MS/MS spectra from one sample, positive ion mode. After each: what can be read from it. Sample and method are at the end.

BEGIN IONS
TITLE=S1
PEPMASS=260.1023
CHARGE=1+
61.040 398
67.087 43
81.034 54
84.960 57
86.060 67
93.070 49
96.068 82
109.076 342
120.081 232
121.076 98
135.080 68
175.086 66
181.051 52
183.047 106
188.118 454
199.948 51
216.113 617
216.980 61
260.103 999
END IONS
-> Ion C13H14N3O3+; neutral C13H13N3O3, RDBE 9; structure open. RT = 0.1 min.
Annotated peaks: m/z 81.034 C5H5O+; m/z 86.060 C4H8NO+; m/z 93.070 C7H9+; m/z 109.076 C6H9N2+; m/z 120.081 C8H10N+; m/z 121.076 C7H9N2+; m/z 135.080 C9H11O+; m/z 175.086 C10H11N2O+ (loss of C3H3NO2); m/z 188.118 C11H14N3+ (loss of C2O3); m/z 216.113 C12H14N3O+ (loss of CO2); m/z 260.103 C13H14N3O3+ precursor

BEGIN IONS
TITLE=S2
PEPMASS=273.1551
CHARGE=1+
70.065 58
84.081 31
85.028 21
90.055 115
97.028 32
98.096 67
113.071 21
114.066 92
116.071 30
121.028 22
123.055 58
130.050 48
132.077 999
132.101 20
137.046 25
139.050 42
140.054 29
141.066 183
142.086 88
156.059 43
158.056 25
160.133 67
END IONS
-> Ion formula C11H21N4O4+; adduct and structure open. This ion alone may not settle the call. Estimated probability 0.93. RT = 0.3 min.
Annotated peaks: m/z 70.065 C4H8N+; m/z 90.055 C3H8NO2+; m/z 98.096 C6H12N+; m/z 114.066 C4H8N3O+; m/z 123.055 C6H7N2O+; m/z 130.050 C5H8NO3+; m/z 132.077 C4H10N3O2+; m/z 139.050 C6H7N2O2+; m/z 141.066 C6H9N2O2+; m/z 142.086 C7H12NO2+; m/z 160.133 C8H18NO2+

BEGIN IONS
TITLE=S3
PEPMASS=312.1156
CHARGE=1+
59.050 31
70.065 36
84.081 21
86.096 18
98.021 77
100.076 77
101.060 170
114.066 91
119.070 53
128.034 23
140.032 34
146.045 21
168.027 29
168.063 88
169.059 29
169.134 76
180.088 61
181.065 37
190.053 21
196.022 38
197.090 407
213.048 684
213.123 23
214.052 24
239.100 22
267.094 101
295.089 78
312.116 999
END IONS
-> C11H19N3NaO6+; most likely C11H19N3O6 as [M+Na]+. No structure assigned. Estimated probability 0.97. RT = 0.4 min.
Annotated peaks: m/z 59.050 C3H7O+; m/z 70.065 C4H8N+; m/z 98.021 C2H5NNaO2+; m/z 100.076 C5H10NO+; m/z 101.060 C5H9O2+; m/z 114.066 C4H8N3O+; m/z 119.070 C5H11O3+; m/z 140.032 C4H7NNaO3+; m/z 168.027 C5H7NNaO4+; m/z 168.063 C6H11NNaO3+; m/z 169.059 C5H10N2NaO3+; m/z 169.134 C9H17N2O+; m/z 196.022 C6H7NNaO5+; m/z 197.090 C7H14N2NaO3+; m/z 213.048 C6H10N2NaO5+ (loss of C5H9NO); m/z 267.094 C10H16N2NaO5+ (loss of CH3NO); m/z 295.089 C11H16N2NaO6+ (loss of NH3); m/z 312.116 C11H19N3NaO6+ precursor

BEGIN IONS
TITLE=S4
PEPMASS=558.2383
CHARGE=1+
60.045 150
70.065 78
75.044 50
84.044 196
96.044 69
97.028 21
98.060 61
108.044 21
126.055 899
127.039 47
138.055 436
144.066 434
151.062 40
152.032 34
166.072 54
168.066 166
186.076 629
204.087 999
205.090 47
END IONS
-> Ion formula C22H40NO15+; adduct and structure open. Estimated probability 0.99. RT = 0.5 min.
Annotated peaks: m/z 60.045 C2H6NO+; m/z 70.065 C4H8N+; m/z 75.044 C3H7O2+; m/z 84.044 C4H6NO+; m/z 96.044 C5H6NO+; m/z 98.060 C5H8NO+; m/z 126.055 C6H8NO2+; m/z 127.039 C6H7O3+; m/z 138.055 C7H8NO2+; m/z 144.066 C6H10NO3+; m/z 168.066 C8H10NO3+; m/z 186.076 C8H12NO4+; m/z 204.087 C8H14NO5+

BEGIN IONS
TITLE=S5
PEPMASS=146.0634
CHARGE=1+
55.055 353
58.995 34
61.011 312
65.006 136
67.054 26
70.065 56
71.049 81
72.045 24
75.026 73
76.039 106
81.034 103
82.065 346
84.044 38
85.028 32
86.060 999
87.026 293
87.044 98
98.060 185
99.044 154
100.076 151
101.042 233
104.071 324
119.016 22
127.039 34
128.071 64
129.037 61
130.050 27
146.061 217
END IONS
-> Ion formula C6H12NOS+; adduct and structure open. Estimated probability 0.95. RT = 0.5 min.
Annotated peaks: m/z 55.055 C4H7+ (loss of C2H5NOS); m/z 61.011 C2H5S+ (loss of C4H7NO); m/z 65.006 CH5OS+ (loss of C5H7N); m/z 70.065 C4H8N+ (loss of C2H4OS); m/z 71.049 C4H7O+ (loss of C2H5NS); m/z 75.026 C3H7S+ (loss of C3H5NO); m/z 81.034 C5H5O+ (loss of CH7NS); m/z 82.065 C5H8N+ (loss of CH4OS); m/z 86.060 C4H8NO+ (loss of C2H4S); m/z 87.026 C4H7S+ (loss of C2H5NO); m/z 98.060 C5H8NO+ (loss of CH4S); m/z 100.076 C5H10NO+ (loss of CH2S); m/z 101.042 C5H9S+ (loss of CH3NO); m/z 129.037 C6H9OS+ (loss of NH3)

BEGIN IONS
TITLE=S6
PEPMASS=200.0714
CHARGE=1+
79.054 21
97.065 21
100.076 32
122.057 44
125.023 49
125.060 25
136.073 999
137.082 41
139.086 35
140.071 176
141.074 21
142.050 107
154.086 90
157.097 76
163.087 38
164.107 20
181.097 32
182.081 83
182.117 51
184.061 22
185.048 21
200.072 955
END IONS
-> C7H15NNaO2S+; most likely C7H15NO2S as [M+Na]+. No structure assigned. This ion alone may not settle the call. Estimated probability 0.91. RT = 0.5 min.
Annotated peaks: m/z 122.057 C5H9NNaO+ (loss of C2H6OS); m/z 136.073 C6H11NNaO+ (loss of CH4OS); m/z 200.072 C7H15NNaO2S+ precursor

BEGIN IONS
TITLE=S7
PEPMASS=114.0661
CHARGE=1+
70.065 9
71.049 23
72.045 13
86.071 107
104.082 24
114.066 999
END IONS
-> C4H8N3O+; most likely C4H7N3O as [M+H]+. No structure assigned. Estimated probability 0.92. RT = 0.6 min.
Ranked candidates for C4H7N3O [M+H]+: Creatinine, Cn1cc(O)nc1N 33%; none of these 67%
Annotated peaks: m/z 72.045 C3H6NO+ (loss of CH2N2); m/z 86.071 C3H8N3+ (loss of CO); m/z 114.066 C4H8N3O+ precursor

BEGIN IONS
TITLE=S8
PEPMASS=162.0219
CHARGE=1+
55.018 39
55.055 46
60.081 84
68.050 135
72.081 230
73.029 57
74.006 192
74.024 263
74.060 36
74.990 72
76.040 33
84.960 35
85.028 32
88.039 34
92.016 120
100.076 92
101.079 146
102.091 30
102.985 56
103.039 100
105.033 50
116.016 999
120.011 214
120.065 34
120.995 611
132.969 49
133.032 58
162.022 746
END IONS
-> Ion formula C5H8NO3S+; adduct and structure open. Estimated probability 0.98. RT = 0.6 min.
Annotated peaks: m/z 55.055 C4H7+; m/z 68.050 C4H6N+ (loss of CH2O3S); m/z 73.029 C3H5O2+ (loss of C2H3NOS); m/z 74.006 C2H4NS+ (loss of C3H4O3); m/z 74.024 C2H4NO2+ (loss of C3H4OS); m/z 74.990 C2H3OS+ (loss of C3H5NO2); m/z 92.016 C2H6NOS+ (loss of C3H2O2); m/z 102.985 C3H3O2S+ (loss of C2H5NO); m/z 103.039 C4H7O3+ (loss of CHNS); m/z 116.016 C4H6NOS+ (loss of CH2O2); m/z 120.011 C3H6NO2S+ (loss of C2H2O); m/z 120.995 C3H5O3S+ (loss of C2H3N); m/z 162.022 C5H8NO3S+ precursor

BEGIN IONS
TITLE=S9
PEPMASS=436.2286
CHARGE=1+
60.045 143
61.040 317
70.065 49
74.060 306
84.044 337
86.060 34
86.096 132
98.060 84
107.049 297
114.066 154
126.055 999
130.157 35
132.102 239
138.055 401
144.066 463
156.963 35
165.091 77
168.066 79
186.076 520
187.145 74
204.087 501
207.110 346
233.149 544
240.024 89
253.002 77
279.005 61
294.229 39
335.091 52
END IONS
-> C18H34N3O9+; most likely C18H33N3O9 as [M+H]+. No structure assigned. Estimated probability 0.96. RT = 0.7 min.
Ranked candidates for C18H33N3O9 [M+H]+: CC(=O)NC1C(OC(C)C(N)C(=O)NC(CC(C)C)C(=O)O)OC(CO)C(O)C1O (in silico) 10%; CCC(C)C(NC(=O)C(N)C(C)OC1OC(CO)C(O)C(O)C1NC(C)=O)C(=O)O (in silico) 6%; none of these 84%
Annotated peaks: m/z 60.045 C2H6NO+; m/z 70.065 C4H8N+; m/z 74.060 C3H8NO+; m/z 84.044 C4H6NO+; m/z 86.096 C5H12N+; m/z 98.060 C5H8NO+; m/z 107.049 C7H7O+; m/z 114.066 C4H8N3O+; m/z 126.055 C6H8NO2+; m/z 132.102 C6H14NO2+; m/z 138.055 C7H8NO2+; m/z 144.066 C6H10NO3+; m/z 165.091 C10H13O2+; m/z 168.066 C8H10NO3+; m/z 186.076 C8H12NO4+; m/z 187.145 C9H19N2O2+; m/z 204.087 C8H14NO5+; m/z 233.149 C10H21N2O4+

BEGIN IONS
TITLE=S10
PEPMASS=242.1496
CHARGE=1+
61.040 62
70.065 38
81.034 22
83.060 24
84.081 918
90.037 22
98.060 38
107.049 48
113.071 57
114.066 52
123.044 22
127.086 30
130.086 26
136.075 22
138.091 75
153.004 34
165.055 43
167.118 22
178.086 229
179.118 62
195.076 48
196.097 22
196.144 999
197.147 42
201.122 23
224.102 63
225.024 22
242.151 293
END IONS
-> C11H20N3O3+; most likely C11H19N3O3 as [M+H]+. No structure assigned. Likely class: Carboxylic acids and derivatives. Estimated probability 0.84. RT = 0.7 min.
Ranked candidates for C11H19N3O3 [M+H]+: N6-[(2R)-3,4-Dihydro-2H-pyrrol-2-ylcarbonyl]-lysine, NC(CCCCNC(=O)C1CCC=N1)C(=O)O 33%; 2-amino-6-[[(2S)-2-aminopent-4-ynoyl]amino]hexanoic acid, C#CCC(N)C(=O)NCCCCC(N)C(=O)O 5%; none of these 62%
Annotated peaks: m/z 84.081 C5H10N+; m/z 107.049 C7H7O+; m/z 113.071 C5H9N2O+; m/z 114.066 C4H8N3O+; m/z 138.091 C8H12NO+; m/z 178.086 C10H12NO2+ (loss of CH8N2O); m/z 179.118 C10H15N2O+ (loss of CH5NO2); m/z 196.144 C10H18N3O+ (loss of CH2O2); m/z 242.151 C11H20N3O3+ precursor

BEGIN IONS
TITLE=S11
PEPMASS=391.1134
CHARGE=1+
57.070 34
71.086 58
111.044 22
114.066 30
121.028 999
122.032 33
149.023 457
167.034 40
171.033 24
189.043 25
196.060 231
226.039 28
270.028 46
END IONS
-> Ion formula C18H19N2O8+; adduct and structure open. Estimated probability 0.98. RT = 0.8 min.
Ranked candidates for C9H9NO4 [2M+H]+: m-Hydroxyhippuric acid, O=C(O)CNC(=O)c1cccc(O)c1 30%; Salicyluric acid, O=C(O)CNC(=O)c1ccccc1O 18%; 4-Hydroxyhippuric acid, O=C(O)CNC(=O)c1ccc(O)cc1 18%; none of these 34%
Annotated peaks: m/z 71.086 C5H11+; m/z 121.028 C7H5O2+; m/z 149.023 C8H5O3+; m/z 167.034 C8H7O4+; m/z 196.060 C9H10NO4+

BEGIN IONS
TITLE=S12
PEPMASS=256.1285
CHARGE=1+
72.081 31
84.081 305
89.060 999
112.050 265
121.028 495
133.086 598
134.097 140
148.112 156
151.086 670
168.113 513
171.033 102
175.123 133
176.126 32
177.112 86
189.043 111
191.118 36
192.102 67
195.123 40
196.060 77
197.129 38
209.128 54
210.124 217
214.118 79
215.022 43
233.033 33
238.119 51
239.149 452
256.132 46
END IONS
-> Ion formula probably C11H18N3O4+. Estimated probability 0.83. RT = 0.8 min.
Annotated peaks: m/z 84.081 C5H10N+; m/z 89.060 C4H9O2+; m/z 112.050 C4H6N3O+; m/z 121.028 C7H5O2+; m/z 133.086 C6H13O3+; m/z 134.097 C9H12N+; m/z 148.112 C10H14N+; m/z 151.086 C8H11N2O+; m/z 168.113 C8H14N3O+ (loss of C3H4O3); m/z 196.060 C9H10NO4+ (loss of C2H8N2); m/z 210.124 C10H16N3O2+ (loss of CH2O2); m/z 214.118 C9H16N3O3+ (loss of C2H2O); m/z 238.119 C11H16N3O3+ (loss of H2O); m/z 256.132 C11H18N3O4+ precursor

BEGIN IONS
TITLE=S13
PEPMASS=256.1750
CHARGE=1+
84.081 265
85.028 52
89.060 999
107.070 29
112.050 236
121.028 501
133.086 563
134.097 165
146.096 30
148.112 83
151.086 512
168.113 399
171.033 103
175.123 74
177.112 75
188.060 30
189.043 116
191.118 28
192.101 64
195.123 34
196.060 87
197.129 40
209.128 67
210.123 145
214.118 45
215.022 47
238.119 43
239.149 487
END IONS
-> Ion formula C10H26NO6+; adduct and structure open. Estimated probability 1.00. RT = 0.8 min.
Annotated peaks: m/z 85.028 C4H5O2+; m/z 89.060 C4H9O2+; m/z 133.086 C6H13O3+; m/z 177.112 C8H17O4+ (loss of C2H9NO2); m/z 239.149 C10H23O6+ (loss of NH3)

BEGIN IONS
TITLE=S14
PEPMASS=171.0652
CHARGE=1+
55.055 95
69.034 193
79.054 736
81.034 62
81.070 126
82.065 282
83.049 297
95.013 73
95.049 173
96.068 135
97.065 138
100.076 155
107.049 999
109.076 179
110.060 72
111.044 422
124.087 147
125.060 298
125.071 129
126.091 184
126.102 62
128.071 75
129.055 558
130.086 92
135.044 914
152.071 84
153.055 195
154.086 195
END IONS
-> Ion formula C8H11O4+; adduct and structure open. Estimated probability 1.00. RT = 0.8 min.
Annotated peaks: m/z 55.055 C4H7+; m/z 69.034 C4H5O+; m/z 79.054 C6H7+ (loss of C2H4O4); m/z 81.034 C5H5O+ (loss of C3H6O3); m/z 81.070 C6H9+ (loss of C2H2O4); m/z 83.049 C5H7O+ (loss of C3H4O3); m/z 95.013 C5H3O2+ (loss of C3H8O2); m/z 95.049 C6H7O+ (loss of C2H4O3); m/z 97.065 C6H9O+ (loss of C2H2O3); m/z 107.049 C7H7O+ (loss of CH2O2 + H2O); m/z 111.044 C6H7O2+ (loss of C2H4O2); m/z 125.060 C7H9O2+ (loss of CH2O2); m/z 129.055 C6H9O3+ (loss of C2H2O); m/z 135.044 C8H7O2+ (loss of 2 H2O); m/z 153.055 C8H9O3+ (loss of H2O)

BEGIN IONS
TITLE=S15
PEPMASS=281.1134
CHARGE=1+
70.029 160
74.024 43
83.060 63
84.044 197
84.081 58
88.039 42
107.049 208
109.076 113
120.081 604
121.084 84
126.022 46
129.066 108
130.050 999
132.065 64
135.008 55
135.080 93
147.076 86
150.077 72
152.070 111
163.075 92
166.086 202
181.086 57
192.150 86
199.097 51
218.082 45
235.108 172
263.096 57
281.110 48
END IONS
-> C13H17N2O5+; most likely C13H16N2O5 as [M+H]+. No structure assigned. Estimated probability 0.95. RT = 0.9 min.
Ranked candidates for C13H16N2O5 [M+H]+: 3-hydroxyphenylacetoylglutamine, NC(=O)CCC(NC(=O)Cc1cccc(O)c1)C(=O)O 10%; NC(=O)CCC(NC(=O)Cc1ccc(O)cc1)C(=O)O (in silico) 6%; none of these 84%
Annotated peaks: m/z 70.029 C3H4NO+; m/z 74.024 C2H4NO2+; m/z 83.060 C4H7N2+; m/z 84.044 C4H6NO+; m/z 84.081 C5H10N+; m/z 88.039 C3H6NO2+; m/z 107.049 C7H7O+; m/z 109.076 C6H9N2+; m/z 120.081 C8H10N+; m/z 129.066 C5H9N2O2+; m/z 130.050 C5H8NO3+; m/z 132.065 C5H10NO3+; m/z 135.080 C9H11O+; m/z 147.076 C5H11N2O3+; m/z 152.070 C8H10NO2+; m/z 163.075 C10H11O2+; m/z 166.086 C9H12NO2+; m/z 181.086 C10H13O3+; m/z 199.097 C10H15O4+ (loss of C3H2N2O); m/z 218.082 C12H12NO3+ (loss of CH5NO2); m/z 235.108 C12H15N2O3+ (loss of CH2O2); m/z 281.110 C13H17N2O5+ precursor

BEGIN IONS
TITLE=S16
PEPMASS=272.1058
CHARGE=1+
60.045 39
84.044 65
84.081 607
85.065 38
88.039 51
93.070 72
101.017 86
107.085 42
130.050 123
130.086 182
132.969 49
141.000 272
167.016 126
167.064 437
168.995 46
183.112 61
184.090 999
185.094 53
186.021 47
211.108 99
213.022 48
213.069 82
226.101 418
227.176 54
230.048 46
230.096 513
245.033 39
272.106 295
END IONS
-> C11H18N3O3S+; most likely C11H17N3O3S as [M+H]+. No structure assigned. Estimated probability 0.75. RT = 0.9 min.
Annotated peaks: m/z 84.044 C4H6NO+; m/z 84.081 C5H10N+; m/z 88.039 C3H6NO2+; m/z 93.070 C7H9+; m/z 101.017 C3H5N2S+; m/z 107.085 C8H11+; m/z 130.050 C5H8NO3+; m/z 130.086 C6H12NO2+; m/z 141.000 C6H5O2S+; m/z 167.016 C8H7O2S+; m/z 167.064 C8H11N2S+; m/z 168.995 C7H5O3S+; m/z 183.112 C9H15N2O2+ (loss of C2H3NOS); m/z 184.090 C8H14N3S+ (loss of C3H4O3); m/z 186.021 C7H8NO3S+ (loss of C4H10N2); m/z 211.108 C10H15N2O3+ (loss of CH3NS); m/z 213.069 C9H13N2O2S+ (loss of C2H5NO); m/z 226.101 C10H16N3OS+ (loss of CH2O2); m/z 230.096 C9H16N3O2S+ (loss of C2H2O); m/z 272.106 C11H18N3O3S+ precursor

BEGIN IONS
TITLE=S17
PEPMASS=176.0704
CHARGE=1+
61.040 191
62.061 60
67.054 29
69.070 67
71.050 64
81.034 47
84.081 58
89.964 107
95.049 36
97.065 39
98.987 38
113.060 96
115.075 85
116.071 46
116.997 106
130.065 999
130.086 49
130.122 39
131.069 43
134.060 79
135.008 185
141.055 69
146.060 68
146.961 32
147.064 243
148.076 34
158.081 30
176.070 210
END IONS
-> Ion formula C10H10NO2+; adduct and structure open. May be an in-source fragment. Estimated probability 1.00. RT = 1.1 min.
Annotated peaks: m/z 71.050 C4H7O+; m/z 81.034 C5H5O+ (loss of C5H5NO); m/z 130.065 C9H8N+ (loss of CH2O2); m/z 134.060 C8H8NO+ (loss of C2H2O); m/z 146.060 C9H8NO+ (loss of CH2O); m/z 176.070 C10H10NO2+ precursor

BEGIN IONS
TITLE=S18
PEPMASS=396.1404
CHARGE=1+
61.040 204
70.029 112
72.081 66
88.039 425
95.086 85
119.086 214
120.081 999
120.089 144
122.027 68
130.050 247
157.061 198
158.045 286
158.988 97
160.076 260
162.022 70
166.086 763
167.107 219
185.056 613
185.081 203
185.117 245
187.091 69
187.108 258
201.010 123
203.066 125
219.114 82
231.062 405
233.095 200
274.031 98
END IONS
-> C17H22N3O8+; most likely C17H21N3O8 as [M+H]+. No structure assigned. Estimated probability 0.97. RT = 1.1 min.
Ranked candidates for C17H21N3O8 [M+H]+: Asp-Asp-Phe, NC(CC(=O)O)C(=O)NC(CC(=O)O)C(=O)NC(Cc1ccccc1)C(=O)O 49%; none of these 51%
Annotated peaks: m/z 70.029 C3H4NO+; m/z 72.081 C4H10N+; m/z 88.039 C3H6NO2+; m/z 95.086 C7H11+; m/z 119.086 C9H11+; m/z 120.081 C8H10N+; m/z 130.050 C5H8NO3+; m/z 157.061 C6H9N2O3+; m/z 158.045 C6H8NO4+; m/z 160.076 C10H10NO+; m/z 166.086 C9H12NO2+; m/z 167.107 C10H15O2+; m/z 185.056 C7H9N2O4+; m/z 185.081 C9H13O4+; m/z 185.117 C10H17O3+; m/z 187.108 C8H15N2O3+; m/z 203.066 C7H11N2O5+; m/z 231.062 C8H11N2O6+; m/z 233.095 C15H11N3+•; m/z 274.031 C8H8N3O8+

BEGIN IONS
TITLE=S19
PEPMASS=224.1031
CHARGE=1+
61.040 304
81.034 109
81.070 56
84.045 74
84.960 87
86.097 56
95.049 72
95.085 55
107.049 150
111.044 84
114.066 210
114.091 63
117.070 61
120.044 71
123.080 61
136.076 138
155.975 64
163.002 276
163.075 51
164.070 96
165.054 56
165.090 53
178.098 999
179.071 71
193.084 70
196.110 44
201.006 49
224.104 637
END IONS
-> Ion formula probably C10H14N3O3+. Estimated probability 0.59. RT = 1.2 min.
Ranked candidates for C10H13N3O3 [M+H]+: N-amidino-tyrosine, N=C(N)NC(Cc1ccc(O)cc1)C(=O)O 26%; none of these 74%
Annotated peaks: m/z 81.034 C5H5O+; m/z 81.070 C6H9+; m/z 84.045 C4H6NO+; m/z 95.049 C6H7O+; m/z 95.085 C7H11+; m/z 107.049 C7H7O+; m/z 111.044 C6H7O2+; m/z 114.066 C4H8N3O+; m/z 114.091 C6H12NO+; m/z 117.070 C9H9+; m/z 120.044 C7H6NO+; m/z 123.080 C8H11O+; m/z 136.076 C8H10NO+ (loss of C2H4N2O2); m/z 164.070 C9H10NO2+ (loss of CH4N2O); m/z 165.054 C9H9O3+ (loss of CH5N3); m/z 178.098 C9H12N3O+ (loss of CH2O2); m/z 224.104 C10H14N3O3+ precursor

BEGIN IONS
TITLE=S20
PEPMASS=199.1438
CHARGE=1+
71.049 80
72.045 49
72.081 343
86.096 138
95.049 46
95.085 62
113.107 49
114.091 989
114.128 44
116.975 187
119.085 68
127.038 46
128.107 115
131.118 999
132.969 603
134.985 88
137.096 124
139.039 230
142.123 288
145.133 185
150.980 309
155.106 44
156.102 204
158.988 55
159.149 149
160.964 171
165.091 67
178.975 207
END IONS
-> [M+H]+ of C10H18N2O2; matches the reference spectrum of CC=CC(=O)NCCCCNC(C)=O. RT = 1.3 min.
Annotated peaks: m/z 71.049 C4H7O+ (*C(=O)C=CC); m/z 72.045 C3H6NO+; m/z 72.081 C4H10N+; m/z 86.096 C5H12N+; m/z 95.049 C6H7O+; m/z 95.085 C7H11+; m/z 113.107 C6H13N2+ (loss of C4H6O2); m/z 114.091 C6H12NO+ (loss of C4H7NO); m/z 114.128 C7H16N+ (loss of C3H3NO2); m/z 119.085 C9H11+ (loss of CH8N2O2); m/z 128.107 C7H14NO+ (*CCCNC(=O)C=CC); m/z 131.118 C6H15N2O+ (*NCCCCNC(C)=O); m/z 137.096 C9H13O+ (loss of CH6N2O); m/z 142.123 C8H16NO+ (*CCCCNC(=O)C=CC); m/z 145.133 C7H17N2O+ (loss of C3H2O); m/z 155.106 C9H15O2+ (loss of CH4N2); m/z 156.102 C8H14NO2+ (loss of C2H5N)

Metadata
Species: Homo sapiens
Instrument: Q Exactive
Sample: material: urine; method: C18 RP-UHPLC, positive mode, Q Exactive; clinical group: type 1 diabetes, overweight
Study: IIN - Seed Urine Data
Accession: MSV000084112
